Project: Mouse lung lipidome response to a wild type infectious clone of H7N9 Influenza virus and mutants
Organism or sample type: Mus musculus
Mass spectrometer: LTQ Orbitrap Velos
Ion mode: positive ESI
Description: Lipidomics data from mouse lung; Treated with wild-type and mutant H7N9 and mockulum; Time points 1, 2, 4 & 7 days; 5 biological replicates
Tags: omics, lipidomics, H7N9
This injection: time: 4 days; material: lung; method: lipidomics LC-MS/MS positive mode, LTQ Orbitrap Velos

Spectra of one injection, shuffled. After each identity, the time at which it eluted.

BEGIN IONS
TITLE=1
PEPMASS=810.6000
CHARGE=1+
146.9811 275
184.0724 999 C5H15NO4P+
605.5473 114 C39H73O4+
626.5753 48
627.5283 285
750.5708 37
751.5199 142
810.5935 76 precursor
END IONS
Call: Ion C46H85NO8P+, likely [M+H]+ of C46H84NO8P; structure open. Likely class: Glycerophospholipids. RT = 3458 s

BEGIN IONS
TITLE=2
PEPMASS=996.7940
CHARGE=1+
91.0539 999 C7H7+
93.0696 765 C7H9+
95.0853 788 C7H11+
105.0695 779 C8H9+
107.0851 534 C8H11+
109.1007 449 C8H13+
117.0696 552 C9H9+
119.0851 982 C9H11+
121.1006 650 C9H13+
131.0850 769 C10H11+
133.1006 673 C10H13+
145.1007 488 C11H13+
203.1787 465 C15H23+
651.5316 875 C43H71O4+
END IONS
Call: Tentative composition C65H106NO6+. RT = 4100 s

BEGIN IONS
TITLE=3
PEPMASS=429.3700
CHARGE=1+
149.0956 51 C10H13O+
163.1112 193 C11H15O+
165.0904 999 C10H13O2+
177.0903 70 C11H13O2+
191.1059 87 C12H15O2+
205.1213 129 C13H17O2+
219.1370 102 C14H19O2+
233.1528 56 C15H21O2+
289.2150 51 C19H29O2+
303.2309 51 C20H31O2+
341.0167 74
359.0275 124
401.3400 68 C27H45O2+ loss of C2H4
429.3714 950 precursor
END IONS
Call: The ion is C29H49O2+. RT = 2369 s

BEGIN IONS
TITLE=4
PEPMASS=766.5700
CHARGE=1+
184.0093 55
280.2657 30
378.2739 999 C19H41NO4P+
378.9956 45
389.2918 483 C24H39NO3+•
390.2303 29
406.3021 72
585.6714 24
611.6080 22
625.5426 206
707.5552 460
723.5859 45
748.6188 187
END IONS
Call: The ion is C44H81NO7P+. RT = 3413 s

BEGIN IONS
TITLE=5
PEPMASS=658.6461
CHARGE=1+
95.0853 21
252.2675 118 C17H34N+
264.2675 999 C18H34N+
280.2985 58 C19H38N+
282.2780 155 C18H36NO+
292.2988 486 C20H38N+
310.3093 76 C20H40NO+
END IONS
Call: Cer 44:2;O2, C44H85NO3, [M+H-H2O]+; ceramide by its class-specific fragments. RT = 3851 s

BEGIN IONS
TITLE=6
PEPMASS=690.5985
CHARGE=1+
95.0854 184 C7H11+
105.0698 105 C8H9+
109.1010 131 C8H13+
119.0853 98 C9H11+
121.1007 97 C9H13+
133.1011 111 C10H13+
184.0725 420
203.1789 114 C15H23+
217.1945 103 C16H25+
297.2566 170 C22H33+
315.2675 376 C22H35O+
341.3037 999 C21H41O3+
389.3038 525 C25H41O3+
655.5648 87 C43H75O4+ loss of H2O + NH3
END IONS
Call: [M+NH4]+ of DG 18:0_22:4, C43H76O5 (rule-based lipid annotation). RT = 3662 s

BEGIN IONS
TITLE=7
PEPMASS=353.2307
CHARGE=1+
93.0695 433 C7H9+
101.0593 760 C5H9O2+
111.0436 999 C6H7O2+
119.0848 155 C9H11+
127.0149 220
129.0540 325 C6H9O3+
157.0999 221 C12H13+
173.1315 171 C13H17+
181.0855 133 C10H13O3+
189.1631 550 C14H21+
191.1417 142 C13H19O+
207.1733 282 C14H23O+
299.1983 134 C20H27O2+ loss of 3 H2O
317.2104 209 C20H29O3+ loss of 2 H2O
END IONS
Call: Tentative composition C20H33O5+. RT = 231 s

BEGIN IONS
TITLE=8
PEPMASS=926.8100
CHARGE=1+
95.0852 121 C7H11+
109.1008 90 C8H13+
121.1005 88 C9H13+
135.1160 86 C10H15+
263.2344 59
265.2514 100 C18H33O+
289.2501 117
339.2874 74 C21H39O3+
599.5000 242 C39H67O4+
601.5150 420 C39H69O4+
603.5294 381
627.5316 999 C41H71O4+
629.5474 639 C41H73O4+
909.7811 85
END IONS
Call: [M+NH4]+ of TG 56:5, C59H104O6 (rule-based lipid annotation). RT = 4206 s

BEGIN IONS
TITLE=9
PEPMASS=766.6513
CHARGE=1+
184.0726 77
252.2677 126 C17H34N+
264.2677 999 C18H34N+
282.2783 118 C18H36NO+
340.3564 26
588.6059 45 C40H78NO+
604.6007 26
END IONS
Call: Ion C46H88NO7+, likely [M+H-H2O]+ of C46H89NO8; structure open. RT = 3534 s

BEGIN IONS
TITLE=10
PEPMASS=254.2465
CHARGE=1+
95.0852 74 C7H11+
97.1008 103 C7H13+
100.0754 59 C5H10NO+
109.1009 64 C8H13+
111.0800 71 C7H11O+
114.0909 91 C6H12NO+
121.1006 85 C9H13+
128.1066 77 C7H14NO+
135.1162 125 C10H15+
149.1317 103
163.1473 75
219.2095 350 C16H27+ loss of H2O + NH3
237.2199 264 C16H29O+ loss of NH3
254.2464 999 precursor
END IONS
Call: Ion C16H32NO+, likely [M+H]+ of C16H31NO; structure open. RT = 1020 s

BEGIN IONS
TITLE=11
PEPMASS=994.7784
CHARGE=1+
91.0539 999 C7H7+
93.0695 663 C7H9+
95.0852 590 C7H11+
105.0694 606 C8H9+
107.0851 369 C8H11+
109.1008 347 C8H13+
117.0694 490 C9H9+
119.0850 509 C9H11+
121.1006 428 C9H13+
129.0692 307 C10H9+
131.0848 680 C10H11+
133.1006 371 C10H13+
135.1162 292 C10H15+
145.1004 404 C11H13+
END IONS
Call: Tentative composition C65H104NO6+. RT = 4075 s

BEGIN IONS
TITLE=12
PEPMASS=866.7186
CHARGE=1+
91.0540 161 C7H7+
93.0696 194 C7H9+
95.0853 437 C7H11+
107.0852 161 C8H11+
109.1009 313 C8H13+
119.0851 169 C9H11+
121.1007 282 C9H13+
123.1164 198 C9H15+
131.0850 171 C10H11+
135.1163 229 C10H15+
184.0724 663
521.4543 999 C33H61O4+
595.4702 198 C39H63O4+
621.4837 175 C41H65O4+
END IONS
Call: Lipid: TG 52:7 (C55H92O6, [M+NH4]+). RT = 4028 s

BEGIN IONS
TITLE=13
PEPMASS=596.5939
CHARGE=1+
95.0853 51 C7H11+
97.1009 22 C7H13+
109.1008 38 C8H13+
123.1164 21 C9H15+
254.2831 27 C17H36N+
266.2833 306 C18H36N+
284.2938 557 C18H38NO+
294.3145 26 C20H40N+
302.3042 74 C18H40NO2+
312.3250 337 C20H42NO+
560.5735 87 C38H74NO+ loss of 2 H2O
578.5843 999 C38H76NO2+ loss of H2O
END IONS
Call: Cer 38:0;O2, C38H77NO3, [M+H]+ (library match). RT = 3618 s

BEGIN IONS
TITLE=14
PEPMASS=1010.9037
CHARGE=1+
93.0696 352 C7H9+
95.0853 999 C7H11+
107.0852 321 C8H11+
109.1008 573 C8H13+
121.1005 496 C9H13+
123.1162 409 C9H15+
135.1162 444 C10H15+
315.2661 387 C22H35O+
627.5318 860 C41H71O4+
661.6102 681 C43H81O4+
687.6263 578 C45H83O4+
711.6250 671 C47H83O4+
713.6374 412
737.6412 411 C49H85O4+
END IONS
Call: Lipid: TG 62:5 (C65H116O6, [M+NH4]+). RT = 4345 s

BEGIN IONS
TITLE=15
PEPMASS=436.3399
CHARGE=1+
98.9832 50
99.9217 35
100.1117 398
122.8518 42
148.0463 45
149.0224 999 C8H5O3+
167.0332 94 C8H7O4+
180.9608 41
182.8961 41
196.9853 39
196.9956 38
239.9706 43
279.0394 50
END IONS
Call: The ion is C26H46NO4+. Likely class: Benzene and substituted derivatives. RT = 1699 s

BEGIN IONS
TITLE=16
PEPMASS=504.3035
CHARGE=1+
93.0696 40
95.0851 63 C7H11+
100.1115 54 C6H14N+
104.1066 63
107.0852 43 C8H11+
109.1007 43 C8H13+
121.1006 45 C9H13+
163.0146 35
174.1268 54 C12H16N+
289.2508 38
332.2928 119 C22H38NO+
363.2874 999 C23H39O3+
375.1698 64
445.2702 70 C23H42O6P+ loss of C2H5NO
END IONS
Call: Lipid: LPE 20:3 (C25H46NO7P, [M+H]+). The chain is known only by its carbons and double bonds. RT = 934 s

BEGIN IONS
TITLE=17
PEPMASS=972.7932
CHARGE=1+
91.0539 846 C7H7+
93.0695 408 C7H9+
95.0852 649 C7H11+
105.0694 616 C8H9+
109.1007 389 C8H13+
117.0694 450 C9H9+
119.0850 832 C9H11+
131.0849 674 C10H11+
133.1006 732 C10H13+
147.1159 393 C11H15+
203.1782 759 C15H23+
341.3029 999 C21H41O3+
627.5295 639 C41H71O4+
651.5307 692 C43H71O4+
END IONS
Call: Ion C63H106NO6+, likely [M+NH4]+ of C63H102O6; structure open. RT = 4156 s

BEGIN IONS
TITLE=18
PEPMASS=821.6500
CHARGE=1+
146.9812 118 C2H5NaO4P+
184.0724 126
598.5887 24
638.5822 999
762.5739 322 C43H82NNaO6P+ loss of C3H9N
821.6518 41 precursor
END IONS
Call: Ion C46H91N2NaO6P+, likely [M+Na]+ of C46H91N2O6P; structure open. RT = 3609 s

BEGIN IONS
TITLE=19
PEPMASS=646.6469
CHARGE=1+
252.2675 121 C17H34N+
264.2675 999 C18H34N+
278.2833 69 C19H36N+
282.2781 202 C18H36NO+
382.4030 26
END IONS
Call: Lipid: Cer 18:1;O2/25:0 (C43H85NO3, [M+H-H2O]+). RT = 3917 s

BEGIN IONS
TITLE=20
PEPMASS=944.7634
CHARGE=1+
91.0539 271 C7H7+
93.0695 273 C7H9+
95.0852 667 C7H11+
105.0695 246 C8H9+
107.0852 287 C8H11+
109.1007 371 C8H13+
119.0851 340 C9H11+
121.1007 339 C9H13+
131.0848 245 C10H11+
133.1004 304 C10H13+
145.1003 222 C11H13+
337.2725 213 C21H37O3+
599.5004 999 C39H67O4+
647.5002 438 C43H67O4+
END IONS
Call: The ion is C61H102NO6+. Likely class: Glycerolipids. RT = 4060 s

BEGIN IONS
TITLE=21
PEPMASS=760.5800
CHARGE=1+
184.0735 999 C5H15NO4P+
281.0601 69
282.1521 44
283.1658 41 C12H28O5P+
429.1588 28
431.1876 39
503.0755 40
504.2899 58
505.1926 70
619.7621 52
700.5995 35
741.9698 38
742.7317 196
743.4851 83
END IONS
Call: phosphatidylcholine; PC 34:1; C42H82NO8P; [M+H]+. RT = 4800 s

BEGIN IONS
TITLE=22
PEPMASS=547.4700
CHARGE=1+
95.0854 182 C7H11+
97.1010 84 C7H13+
109.1009 127 C8H13+
111.1166 52 C8H15+
121.1008 126 C9H13+
123.1165 99 C9H15+
135.1164 123 C10H15+
137.1321 66 C10H17+
149.1320 66 C11H17+
211.2048 47 C14H27O+
219.2099 57 C16H27+
237.2204 132 C16H29O+
263.2361 55 C18H31O+
547.4697 999 precursor
END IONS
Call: Ion C35H63O4+, likely [M+H-H2O]+ of C35H64O5; structure open. RT = 4134 s

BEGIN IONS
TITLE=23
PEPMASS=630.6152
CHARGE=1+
250.2517 125 C17H32N+
262.2519 999 C18H32N+
264.2675 35
280.2622 203 C18H34NO+
368.3873 24
612.6053 52 C42H78NO+ loss of H2O
630.6141 24 precursor
END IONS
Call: The ion is C42H80NO2+. Likely class: Fatty Acyls. RT = 3774 s

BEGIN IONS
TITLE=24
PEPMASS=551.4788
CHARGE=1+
95.0854 48 C7H11+
109.1010 53 C8H13+
123.1164 58 C9H15+
157.1006 30
169.1007 32
171.1162 46 C13H15+
183.1161 43 C14H15+
185.1318 65 C14H17+
197.1316 93 C15H17+
211.1472 139 C16H19+
225.1626 32
267.2097 999 C20H27+
439.2012 27
495.2645 51
END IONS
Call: Tentative composition C38H63O2+. RT = 3566 s

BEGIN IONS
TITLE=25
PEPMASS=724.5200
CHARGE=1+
361.2801 326
364.2430 999 C19H35NNaO4+
364.9062 58
600.5624 37
623.4210 68
679.5150 32
681.5291 39
706.5514 182
END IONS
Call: [M+Na]+ of PE O-34:2, C39H76NO7P. Another ion of the same compound would help confirm this. RT = 3326 s

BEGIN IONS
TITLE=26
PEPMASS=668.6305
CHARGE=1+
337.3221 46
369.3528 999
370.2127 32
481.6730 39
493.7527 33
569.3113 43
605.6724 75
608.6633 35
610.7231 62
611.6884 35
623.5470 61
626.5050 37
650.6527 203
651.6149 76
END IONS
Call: Level 3: CE 18:1 | C45H78O2 | [M+NH4]+. RT = 4371 s

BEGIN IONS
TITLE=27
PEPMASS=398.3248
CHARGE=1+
95.0851 45 C7H11+
97.1009 95 C7H13+
109.1013 29 C8H13+
111.1165 57 C8H15+
121.1006 74 C9H13+
123.1166 32 C9H15+
135.1164 56 C10H15+
144.1014 250 C7H14NO2+
184.0718 43
219.2097 44 C16H27+
237.2202 596 C16H29O+
255.2306 650 C16H31O2+
339.2517 713 C20H35O4+ loss of C3H9N
398.3251 999 precursor
END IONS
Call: The ion is C23H44NO4+. RT = 944 s

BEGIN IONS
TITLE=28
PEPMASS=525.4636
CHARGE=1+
93.0696 63 C7H9+
95.0853 53 C7H11+
107.0852 38
109.1007 45 C8H13+
159.1161 51 C12H15+
173.1316 65 C13H17+
175.1473 59 C13H19+
187.1474 58 C14H19+
189.1630 47 C14H21+
199.1470 60 C15H19+
213.1624 114 C16H21+
241.1938 47 C18H25+
269.2252 999 C20H29+
525.4631 294 precursor
END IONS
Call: The ion is C36H61O2+. Likely class: Prenol lipids. RT = 3872 s

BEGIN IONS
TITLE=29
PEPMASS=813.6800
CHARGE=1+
184.0356 999 C4H11NO5P+
628.6033 182
753.6842 66
754.6514 28
794.9554 33
795.8120 269
END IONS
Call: Ion C47H94N2O6P+, likely [M+H]+ of C47H93N2O6P; structure open. RT = 4112 s

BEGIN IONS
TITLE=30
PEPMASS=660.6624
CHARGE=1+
252.2675 127 C17H34N+
264.2675 999 C18H34N+
280.2987 120 C19H38N+
282.2781 185 C18H36NO+
292.2987 953 C20H38N+
310.3093 176 C20H40NO+
368.3875 22
396.4181 24
642.6524 23
END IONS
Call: Level 3: Cer 44:1;O2 | C44H87NO3 | [M+H-H2O]+. RT = 3961 s
